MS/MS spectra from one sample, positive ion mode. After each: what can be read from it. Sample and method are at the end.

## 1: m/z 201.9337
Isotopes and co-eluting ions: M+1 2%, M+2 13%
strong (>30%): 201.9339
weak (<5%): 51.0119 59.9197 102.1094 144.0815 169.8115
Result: Unassigned. Elutes at 10.9 min. CE 53.

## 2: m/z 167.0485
strong (>30%): 126.0221 [C2H8NO3S+]
medium (5-30%): 108.0115 [C2H6NO2S+]
Result: The ion is C4H11N2O3S+. Class: Organic sulfonic acids and derivatives. (p = 0.99). Elutes at 10.9 min. CE 53.

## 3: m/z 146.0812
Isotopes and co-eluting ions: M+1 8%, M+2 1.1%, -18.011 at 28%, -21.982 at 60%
strong (>30%): 72.0809 [C4H10N+] 81.0336 [C5H5O+]
medium (5-30%): 55.0545 [C4H7+] 58.0654 [C3H8N+] 62.9294 82.0651 [C5H8N+] 83.0492 [C5H7O+] 84.0808 [C5H10N+] 100.0757 [C5H10NO+] 112.1119 128.0709 [C6H10NO2+] 129.0214 129.0548 [C6H9O3+] 146.0816 [C6H12NO3+ (precursor)]
Result: The ion is C6H12NO3+. (p = 1.00). Elutes at 11.0 min. CE 53.

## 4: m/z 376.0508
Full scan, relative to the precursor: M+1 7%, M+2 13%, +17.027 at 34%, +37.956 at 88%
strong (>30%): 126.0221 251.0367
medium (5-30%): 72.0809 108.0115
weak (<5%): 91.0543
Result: Unknown. Elutes at 11.0 min. CE 53.

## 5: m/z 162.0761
strong (>30%): 60.0811 [C3H10N+] 85.0285 [C4H5O2+] 102.0915 103.0391 [C4H7O3+]
medium (5-30%): 57.0339 [C3H5O+] 58.0655 [C3H8N+] 59.0732 97.0285 [C5H5O2+]
weak (<5%): 74.0723 84.0443 98.0600 144.0659 [C6H10NO3+] 162.0772 [C6H12NO4+ (precursor)]
Result: The ion is C6H12NO4+. (p = 1.00). Elutes at 11.0 min. CE 53.
Possible structures for C6H11NO4 [M+H]+ (probability): 3-aminoadipic acid, NC(CCC(=O)O)CC(=O)O (5%) | Aminoadipate, NC(CCCC(=O)O)C(=O)O (4%) | 6-amino-4-hydroxy-6-oxohexanoic acid, NC(=O)CC(O)CCC(=O)O (4%) | not listed (87%)

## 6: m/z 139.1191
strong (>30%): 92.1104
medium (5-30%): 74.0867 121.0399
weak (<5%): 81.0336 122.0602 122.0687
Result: Not annotated. Elutes at 11.1 min. CE 53.

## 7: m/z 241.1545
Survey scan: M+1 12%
strong (>30%): 58.0655 [C3H8N+] 241.1549 [C12H21N2O3+ (precursor)]
medium (5-30%): 70.0654 [C4H8N+] 84.0809 [C5H10N+]
weak (<5%): 92.0019 98.0965 [C6H12N+] 128.1071 [C7H14NO+] 144.1021 168.1022 196.0976 [C10H14NO3+]
Result: The ion is C12H21N2O3+. Class: Carboxylic acids and derivatives. (p = 1.00). Elutes at 11.1 min. CE 53.
Possible structures (probability): N,N-dimethyl-prolyl-proline, C[N+]1(C)CCCC1C(=O)N1CCCC1C(=O)O as [M]+ (30%) | CN(C)CCC=CC(=O)N1CCCC1C(=O)O as [M+H]+ (in silico) (3%) | not listed (67%)

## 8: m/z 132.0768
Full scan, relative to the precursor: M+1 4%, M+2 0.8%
strong (>30%): 90.0551 [C3H8NO2+] 132.0770 [C4H10N3O2+ (precursor)]
medium (5-30%): 86.0965
weak (<5%): 87.0554 [C3H7N2O+]
Result: Level 2: Creatine | C4H9N3O2 | [M+H]+ | CN(CC(=O)O)C(=N)N. Elutes at 11.2 min. CE 53.

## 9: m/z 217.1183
strong (>30%): 70.0653 [C4H8N+] 84.0809 [C5H10N+]
medium (5-30%): 67.0545 [C5H7+] 71.0493 [C4H7O+] 72.0809 [C4H10N+] 111.0813 [C7H11O+] 115.0868 [C5H11N2O+] 116.0708 [C5H10NO2+] 129.1048 130.0866 [C6H12NO2+] 158.0816 [C7H12NO3+] 200.1033
weak (<5%): 175.1197 175.1438
Result: C9H17N2O4+; most likely C9H16N2O4 as [M+H]+. No structure assigned. Class: Carboxylic acids and derivatives. (p = 0.98). Elutes at 11.2 min. CE 53.
Possible structures for C9H16N2O4 [M+H]+ (probability): 2,5-Bis(acetylamino)pentanoic acid, CC(=O)NCCCC(NC(C)=O)C(=O)O (10%) | not listed (90%)

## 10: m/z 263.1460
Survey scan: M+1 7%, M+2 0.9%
strong (>30%): 90.0551 [C3H8NO2+] 132.0770 [C4H10N3O2+]
Result: The ion is C8H19N6O4+. Class: Carboxylic acids and derivatives. (p = 1.00). Elutes at 11.2 min. CE 53.

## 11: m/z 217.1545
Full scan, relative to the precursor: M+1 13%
strong (>30%): 84.0809 [C5H10N+] 111.0813 [C7H11O+] 129.1048 217.1547 [C10H21N2O3+ (precursor)]
medium (5-30%): 56.0497 [C3H6N+] 67.0544 [C5H7+] 70.0653 [C4H8N+] 100.0933 101.0695 126.0910 [C7H12NO+] 130.0863 [C6H12NO2+] 130.1228 [C7H16NO+] 175.1446 [C8H19N2O2+] 176.1137
Result: C10H21N2O3+; most likely C10H20N2O3 as [M+H]+. No structure assigned. Class: Carboxylic acids and derivatives. (p = 0.98). Elutes at 11.2 min. CE 53.
Possible structures for C10H20N2O3 [M+H]+ (probability): N2-acetyl,N6,N6-dimethyllysine, CC(=O)NC(CCCCN(C)C)C(=O)O (48%) | not listed (52%)

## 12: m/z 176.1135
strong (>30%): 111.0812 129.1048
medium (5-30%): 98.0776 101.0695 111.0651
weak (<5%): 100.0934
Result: Unknown. Elutes at 11.3 min. CE 53.

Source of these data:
Mass spectrometer: Thermo Q Exactive Orbitrap
Run type: pooled QC
Sample: treatment group: Quality Control; chromatography: HILIC; Merck SeQuant ZIC-HILIC (150 x 2.1 mm, 5 µm); material: Duodenum; sample source: Quality Control
Study: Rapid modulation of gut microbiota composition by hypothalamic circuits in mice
